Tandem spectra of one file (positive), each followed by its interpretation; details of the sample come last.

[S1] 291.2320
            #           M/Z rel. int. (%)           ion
            1       291.232           100   precursor
            2       121.101            47      C9H13+
            3       135.117            42     C10H15+
            4       163.148            40     C12H19+
            5       149.132            35     C11H17+
            6        95.086            33      C7H11+
            7        93.070            32       C7H9+
            8       107.086            31      C8H11+
            9       109.101            30      C8H13+
           10       241.195            26 C18H25+ (CH6O2 lost)
           11        81.070            26       C6H9+
           12       259.206            25 C18H27O+ (CH4O lost)
           13       161.132            22     C12H17+
           14       175.148            21     C13H19+
Best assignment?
Ion formula C19H31O2+; adduct and structure open. RT = 7.3 min

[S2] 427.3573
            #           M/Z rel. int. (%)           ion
            1       427.357           100   precursor
            2       409.346            62 C29H45O+ (H2O lost)
            3        81.070            23       C6H9+
            4        83.086            21      C6H11+
            5       173.097            21    C12H13O+
            6       133.101            17     C10H13+
            7        95.086            15      C7H11+
            8       109.101            15      C8H13+
            9       175.112            13    C12H15O+
           10       161.133            13     C12H17+
           11        97.065            12      C6H9O+
           12       165.091            11   C10H13O2+
           13       109.065            11      C7H9O+
           14       147.117            11     C11H15+
Best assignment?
Likely formula C29H46O2 ([M+H]+, ion C29H47O2+). Likely class: Steroids and steroid derivatives. RT = 7.4 min

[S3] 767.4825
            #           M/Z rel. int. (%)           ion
            1       201.073           100  C7H14NaO5+
            2       589.404            20 C40H54NaO2+
            3       767.483            17   precursor
            4       119.086            10      C9H11+
            5       145.101             7     C11H13+
            6        95.086             7      C7H11+
            7       159.117             6     C12H15+
            8        81.070             5       C6H9+
            9       209.134             4
           10       133.100             4
           11       121.101             4
           12       107.085             4
           13       578.523             4
           14       423.183             4
Annotation?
Likely formula C47H68O7 ([M+Na]+, ion C47H68NaO7+). Likely class: Prenol lipids. RT = 7.5 min

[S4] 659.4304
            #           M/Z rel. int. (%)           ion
            1       109.101           100      C8H13+
            2       119.086            14      C9H11+
            3       147.081            11    C10H11O+
            4       157.102            11     C12H13+
            5       135.080            11     C9H11O+
            6       171.117            10     C13H15+
            7       121.101             9      C9H13+
            8       149.096             8    C10H13O+
            9       185.133             7     C14H17+
           10       195.117             7     C15H15+
           11        93.070             7       C7H9+
           12        81.070             6       C6H9+
           13       145.101             6     C11H13+
           14       183.117             6     C14H15+
What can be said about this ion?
Putatively Fucoxanthin (C42H58O6, [M+H]+): CC(=O)OC1CC(C)(C)C(=C=CC(C)=CC=CC(C)=CC=CC=C(C)C=CC=C(C)C(=O)CC23OC2(C)CC(O)CC3(C)C)C(C)(O)C1. Belongs to Lipids and lipid-like molecules / Prenol lipids. RT = 7.6 min

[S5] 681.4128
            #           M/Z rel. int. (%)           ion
            1       681.413           100   precursor
            2       603.381            13
            3       527.314            11
            4       663.401             4 C42H56NaO5+ (H2O lost)
            5       109.101             4      C8H13+
            6       449.284             4
            7       621.392             4 C40H54NaO4+ (C2H4O2 lost)
            8       589.353             2
            9       509.303             2 C33H42NaO3+
           10       467.292             2 C31H40NaO2+
           11       119.085             1      C9H11+
           12       133.101             1     C10H13+
           13       157.101             1     C12H13+
           14       435.248             1
What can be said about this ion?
Likely formula C42H58O6 ([M+Na]+, ion C42H58NaO6+). Likely class: Prenol lipids. RT = 7.7 min.
Possible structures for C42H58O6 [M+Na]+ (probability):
- Fucoxanthin, CC(=O)OC1CC(C)(C)C(=C=CC(C)=CC=CC(C)=CC=CC=C(C)C=CC=C(C)C(=O)CC23OC2(C)CC(O)CC3(C)C)C(C)(O)C1, p=0.30
- none of these, p=0.70

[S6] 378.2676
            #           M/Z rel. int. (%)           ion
            1       143.016           100    C6H7O2S+
            2       115.021            21     C5H7OS+
            3       175.042            19   C7H11O3S+
            4       329.216             7 C18H33O3S+ (CH7NO lost)
            5       193.053             7   C7H13O4S+
            6        89.006             6     C3H5OS+
            7       195.971             3
            8       161.027             2
What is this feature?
Ion formula C19H40NO4S+; adduct and structure open. Likely class: Carboxylic acids and derivatives. RT = 7.9 min

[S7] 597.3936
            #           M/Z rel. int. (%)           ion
            1       147.117           100     C11H15+
            2       119.086            42      C9H11+
            3       107.085            27      C8H11+
            4       173.133            26     C13H17+
            5       109.102            23      C8H13+
            6       145.101            22     C11H13+
            7       105.070            18       C8H9+
            8       201.127            16    C14H17O+
            9       157.101            16     C12H13+
           10       159.117            15     C12H15+
           11       131.086            14     C10H11+
           12       135.081            13     C9H11O+
           13       135.117            12     C10H15+
           14       185.132            12     C14H17+
Annotation?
Ion formula C40H53O4+; adduct and structure open. Likely class: Prenol lipids. RT = 8.1 min

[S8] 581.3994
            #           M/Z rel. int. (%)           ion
            1       133.065           100      C9H9O+
            2       203.143            38    C14H19O+
            3       173.132            24     C13H17+
            4       119.086            16      C9H11+
            5       157.101            12     C12H13+
            6       145.101            12     C11H13+
            7       159.117            12     C12H15+
            8       105.070             9       C8H9+
            9       185.132             8     C14H17+
           10       171.117             7     C13H15+
           11       201.127             7    C14H17O+
           12       147.117             7     C11H15+
           13       131.085             6     C10H11+
           14       133.101             6     C10H13+
Identity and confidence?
Ion formula C40H53O3+; adduct and structure open. Likely class: Prenol lipids. RT = 8.4 min

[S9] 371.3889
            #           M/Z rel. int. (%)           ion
            1        97.101           100      C7H13+
            2        83.086            73      C6H11+
            3       111.117            60      C8H15+
            4        85.101            34      C6H13+
            5       125.132            11      C9H17+
            6       314.358             7
            7       350.183             6
            8       143.180             6     C10H23+
            9       352.812             6
           10       100.111             5
Best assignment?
Likely formula C24H50O2 ([M+H]+, ion C24H51O2+). Likely class: Fatty Acyls. RT = 8.4 min.
Possible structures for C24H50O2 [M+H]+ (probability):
- tetracosane-1,14-diol, CCCCCCCCCCC(O)CCCCCCCCCCCCCO, p=0.08
- tetracosane-1,15-diol, CCCCCCCCCC(O)CCCCCCCCCCCCCCO, p=0.08
- tetracosane-1,12-diol, CCCCCCCCCCCCC(O)CCCCCCCCCCCO, p=0.08
- 1,24-Tetracosanediol, OCCCCCCCCCCCCCCCCCCCCCCCCO, p=0.05
- CCCCCCCCCCCC(O)CCCCCCCCCCCCO (in silico), p=0.04
- none of these, p=0.67

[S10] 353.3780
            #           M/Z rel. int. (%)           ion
            1        97.101           100      C7H13+
            2        83.086            81      C6H11+
            3       111.117            49      C8H15+
            4        85.101            28      C6H13+
            5       125.133            14      C9H17+
            6        95.086             5      C7H11+
            7       163.979             5
            8       328.133             5
            9       313.101             5
           10        80.947             5
           11       149.945             5
           12        81.070             4       C6H9+
Which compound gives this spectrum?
Ion formula C24H49O+; adduct and structure open. Likely class: Fatty Acyls. RT = 8.5 min

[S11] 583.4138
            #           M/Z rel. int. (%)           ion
            1       147.117           100     C11H15+
            2       119.086            80      C9H11+
            3       107.086            64      C8H11+
            4       145.101            58     C11H13+
            5       133.101            47     C10H13+
            6       121.101            44      C9H13+
            7       157.101            38     C12H13+
            8       159.117            37     C12H15+
            9       105.070            35       C8H9+
           10       173.133            35     C13H17+
           11       197.132            34     C15H17+
           12       109.101            32      C8H13+
           13       131.086            31     C10H11+
           14        95.086            29      C7H11+
Best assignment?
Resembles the [M+H]+ spectrum of Astaxanthin (CC(C=CC=C(C)C=CC1C(C)C(=O)C(=O)CC1(C)C)=CC=CC=C(C)C=CC=C(C)C=CC1C(C)C(=O)C(=O)CC1(C)C, m/z 597.3938); the precursor differs by +H2 -O. 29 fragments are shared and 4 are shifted. Formula C40H54O3, [M+H]+. Likely change: a carbonyl reduced to CH2. Treat the relationship as a lead only. RT = 8.6 min

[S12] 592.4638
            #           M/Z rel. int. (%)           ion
            1       334.241           100 C17H36NO3S+
            2       124.007            84   C2H6NO3S+
            3       320.225            80 C16H34NO3S+
            4       352.252            79 C17H38NO4S+
            5       574.449            53 C32H64NO5S+ (H2O lost)
            6       338.236            49 C16H36NO4S+
            7       556.438            31 C32H62NO4S+ (2 H2O lost)
            8        95.086            24      C7H11+
            9       109.102            16      C8H13+
           10        81.070            16       C6H9+
           11       238.253            12    C16H32N+
           12       123.117            10      C9H15+
           13       252.270             8    C17H34N+
           14        97.101             8      C7H13+
Best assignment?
Likely formula C32H65NO6S ([M+H]+, ion C32H66NO6S+). RT = 8.9 min.
Possible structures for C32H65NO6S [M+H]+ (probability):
- CC(C)CCCCCCCCCCCC(O)C(CS(=O)(=O)O)NC(=O)C(O)CCCCCCCCCCC(C)C, p=0.23
- CCCCCCCCCCCCCCC(O)C(CS(=O)(=O)O)NC(=O)C(O)CCCCCCCCCCCCC, p=0.03
- none of these, p=0.74

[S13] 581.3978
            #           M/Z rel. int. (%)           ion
            1       133.065           100      C9H9O+
            2       313.273            47   C19H37O3+
            3       203.143            44    C14H19O+
            4       147.117            37     C11H15+
            5       109.101            35      C8H13+
            6       173.132            34     C13H17+
            7       119.086            30      C9H11+
            8       157.102            28     C12H13+
            9       145.101            25     C11H13+
           10       133.101            23     C10H13+
           11       159.117            22     C12H15+
           12       121.101            21      C9H13+
           13        93.070            21       C7H9+
           14        95.086            21      C7H11+
What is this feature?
Likely formula C40H52O3 ([M+H]+, ion C40H53O3+). Likely class: Prenol lipids. RT = 8.9 min.
Possible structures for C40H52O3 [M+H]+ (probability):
- Phoenicoxanthin, CC(C=CC=C(C)C=CC1=C(C)C(=O)CCC1(C)C)=CC=CC=C(C)C=CC=C(C)C=CC1=C(C)C(=O)C(O)CC1(C)C, p=0.15
- none of these, p=0.85

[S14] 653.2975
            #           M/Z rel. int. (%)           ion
            1       653.297           100   precursor
            2       579.260            86 C34H35N4O5+ (C3H6O2 lost)
            3       503.244            36
            4       535.270            35
            5       465.229            28
            6       594.282            13
            7       480.256            11
            8       621.273            10 C36H37N4O6+ (CH4O lost)
            9       551.265             6 C33H35N4O4+
           10       421.239             5
           11       593.275             5 C35H37N4O5+ (C2H4O2 lost)
           12       479.244             5
           13       561.248             4
           14       566.286             3
Best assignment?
Likely formula C37H40N4O7 ([M+H]+, ion C37H41N4O7+). Likely class: Tetrapyrroles and derivatives. RT = 9.0 min.
Possible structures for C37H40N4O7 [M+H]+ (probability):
- C=Cc1c(C)c2cc3nc(c4c5nc(cc6[nH]c(cc1[nH]2)c(C)c6CC)C(C)=C5C(=O)OC4(OC)C(=O)OC)C(CCC(=O)OC)C3C, p=0.30
- C=Cc1c2[nH]c(c1C)C=C1N=C(C(=C(O)C(=O)OC)C3=NC(=CC4=NC(=C2)C(C)=C4CC)C(C)=C3C(=O)OC)C(CCC(=O)OC)C1C, p=0.24
- CCC1=C(C=O)c2cc3[nH]c(cc4nc(c5c6[nH]c(cc1n2)c(C)c6C(=O)C5(OC)C(=O)OC)C(CCC(=O)OC)C4C)c(C)c3CC (in silico), p=0.03
- none of these, p=0.43

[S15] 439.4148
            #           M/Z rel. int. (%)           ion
            1        95.086           100      C7H11+
            2        81.070            87       C6H9+
            3       109.101            69      C8H13+
            4        83.086            43      C6H11+
            5        97.101            41      C7H13+
            6       135.117            35     C10H15+
            7       123.117            32      C9H15+
            8       403.393            25 C28H51O+ (2 H2O lost)
            9       385.383            23 C28H49+ (3 H2O lost)
           10       149.132            21     C11H17+
           11       121.101            21      C9H13+
           12       111.117            17      C8H15+
           13       107.086            17      C8H11+
           14        93.070            16       C7H9+
What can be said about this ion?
Ion formula C28H55O3+; adduct and structure open. RT = 9.0 min

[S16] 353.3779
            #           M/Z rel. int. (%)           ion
            1        97.101           100      C7H13+
            2        83.086            71      C6H11+
            3       111.117            57      C8H15+
            4        85.101            26      C6H13+
            5       125.132            15      C9H17+
            6        81.070             4       C6H9+
            7       139.148             4
What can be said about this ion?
Ion formula C24H49O+; adduct and structure open. Likely class: Fatty Acyls. RT = 9.2 min

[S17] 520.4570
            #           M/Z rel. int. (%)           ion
            1        97.101           100      C7H13+
            2       111.117            66      C8H15+
            3        83.086            59      C6H11+
            4       125.132            29      C9H17+
            5        85.101            28      C6H13+
            6       353.378            22    C24H49O+
            7       139.148             9     C10H19+
            8        81.070             5       C6H9+
            9       153.164             5     C11H21+
           10        99.117             4      C7H15+
           11        95.086             3
           12       167.180             3
           13       113.132             3
           14       181.195             2
Best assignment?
Likely formula C29H58O6 ([M+NH4]+, ion C29H62NO6+). RT = 9.3 min

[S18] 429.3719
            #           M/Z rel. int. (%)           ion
            1       393.352           100 C29H45+ (2 H2O lost)
            2       187.148            94     C14H19+
            3       161.132            72     C12H17+
            4       411.362            71 C29H47O+ (H2O lost)
            5       159.117            68     C12H15+
            6        95.086            61      C7H11+
            7       147.117            61     C11H15+
            8       109.101            56      C8H13+
            9       135.117            52     C10H15+
           10        81.070            47       C6H9+
           11       107.086            44      C8H11+
           12       215.179            41     C16H23+
           13       173.133            40     C13H17+
           14       121.101            39      C9H13+
What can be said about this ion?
Ion formula C29H49O2+; adduct and structure open. Likely class: Steroids and steroid derivatives. RT = 9.3 min

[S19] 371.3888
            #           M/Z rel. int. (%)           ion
            1        97.101           100      C7H13+
            2        83.086            67      C6H11+
            3       111.117            49      C8H15+
            4        85.101            29      C6H13+
            5       125.133            13      C9H17+
            6       255.858             4
            7       199.228             4
            8        77.992             4
Identity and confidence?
Likely formula C24H50O2 ([M+H]+, ion C24H51O2+). Likely class: Fatty Acyls. RT = 9.3 min.
Possible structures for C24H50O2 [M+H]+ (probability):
- tetracosane-1,14-diol, CCCCCCCCCCC(O)CCCCCCCCCCCCCO, p=0.08
- tetracosane-1,15-diol, CCCCCCCCCC(O)CCCCCCCCCCCCCCO, p=0.08
- tetracosane-1,12-diol, CCCCCCCCCCCCC(O)CCCCCCCCCCCO, p=0.08
- 1,24-Tetracosanediol, OCCCCCCCCCCCCCCCCCCCCCCCCO, p=0.05
- CCCCCCCCCCCC(O)CCCCCCCCCCCCO (in silico), p=0.04
- none of these, p=0.67

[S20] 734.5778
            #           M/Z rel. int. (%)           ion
            1       554.515           100  C34H68NO4+
            2       282.279            74   C18H36NO+
            3       264.269            40    C18H34N+
            4       572.525            22  C34H70NO5+
            5       300.290            19  C18H38NO2+
            6       536.505            16  C34H66NO3+
            7       265.254            11    C18H33O+
            8       272.258             7  C16H34NO2+
            9       252.269             7    C17H34N+
           10        86.060             5     C4H8NO+
           11       270.279             4   C17H36NO+
           12       314.270             4
           13        81.070             4
           14       518.492             3
Identity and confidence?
Likely formula C40H79NO10 ([M+H]+, ion C40H80NO10+). Likely class: Sphingolipids. RT = 9.3 min

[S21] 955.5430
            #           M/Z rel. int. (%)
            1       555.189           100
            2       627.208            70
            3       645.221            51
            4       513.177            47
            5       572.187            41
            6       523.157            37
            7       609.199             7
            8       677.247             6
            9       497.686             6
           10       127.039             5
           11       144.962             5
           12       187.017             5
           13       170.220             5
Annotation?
Unassigned. RT = 9.3 min

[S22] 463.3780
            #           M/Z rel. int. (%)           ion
            1       139.075           100    C8H11O2+
            2       445.368            64 C29H49O3+ (H2O lost)
            3       127.075            61    C7H11O2+
            4       463.377            61   precursor
            5       347.331            28    C24H43O+
            6       417.373            25 C28H49O2+ (CH2O2 lost)
            7       177.091            19   C11H13O2+
            8       319.299            18    C22H39O+
            9        85.101            16      C6H13+
           10       123.081            14     C8H11O+
           11        83.086            12      C6H11+
           12       125.060            12     C7H9O2+
           13        97.101            12      C7H13+
           14       109.065            12      C7H9O+
Annotation?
Ion formula C29H51O4+; adduct and structure open. RT = 9.4 min

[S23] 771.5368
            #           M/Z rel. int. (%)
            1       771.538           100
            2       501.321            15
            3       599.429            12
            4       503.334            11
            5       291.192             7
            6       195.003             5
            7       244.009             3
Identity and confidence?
No annotation. RT = 9.4 min

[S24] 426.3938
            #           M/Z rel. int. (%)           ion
            1        76.040           100    C2H6NO2+
            2        95.086            52      C7H11+
            3       109.101            45      C8H13+
            4        83.086            40      C6H11+
            5        81.070            32       C6H9+
            6        97.101            29      C7H13+
            7       123.117            17      C9H15+
            8       351.364            16
            9       111.117            15      C8H15+
           10       333.352            13 C24H45+ (C2H7NO3 lost)
           11       137.133            12     C10H17+
           12       369.374             9 C24H49O2+ (C2H3NO lost)
           13        85.101             7      C6H13+
           14       125.133             7      C9H17+
Which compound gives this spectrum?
Likely formula C26H51NO3 ([M+H]+, ion C26H52NO3+). RT = 9.7 min

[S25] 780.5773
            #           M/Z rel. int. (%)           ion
            1       780.570           100   precursor
            2       252.144            36  C10H22NO6+
            3       516.390            23  C28H54NO7+
            4       100.112            12     C6H14N+
            5       498.377            12  C28H52NO6+
            6       118.086            11   C5H12NO2+
            7       236.151             9
            8        95.085             9      C7H11+
            9       520.363             8  C30H50NO6+
           10       144.102             6   C7H14NO2+
           11       109.102             6      C8H13+
           12        81.070             6       C6H9+
           13       762.630             6
           14        79.054             5       C6H7+
Which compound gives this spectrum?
Level 3: DGTS 38:8 | C48H77NO7 | [M+H]+. RT = 9.8 min

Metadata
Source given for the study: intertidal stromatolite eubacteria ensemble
Acquired on: Q Exactive
Preparation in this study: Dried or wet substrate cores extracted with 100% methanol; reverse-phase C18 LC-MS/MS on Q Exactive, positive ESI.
Core depth: top
Material: stromatolite substrate core
Method: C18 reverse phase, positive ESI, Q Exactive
Extract: methanol (100%)
Project: South African (Nov 2018) and San Diego (Jan 2019) stromatolites tissue/substrate only ESI+
Accession: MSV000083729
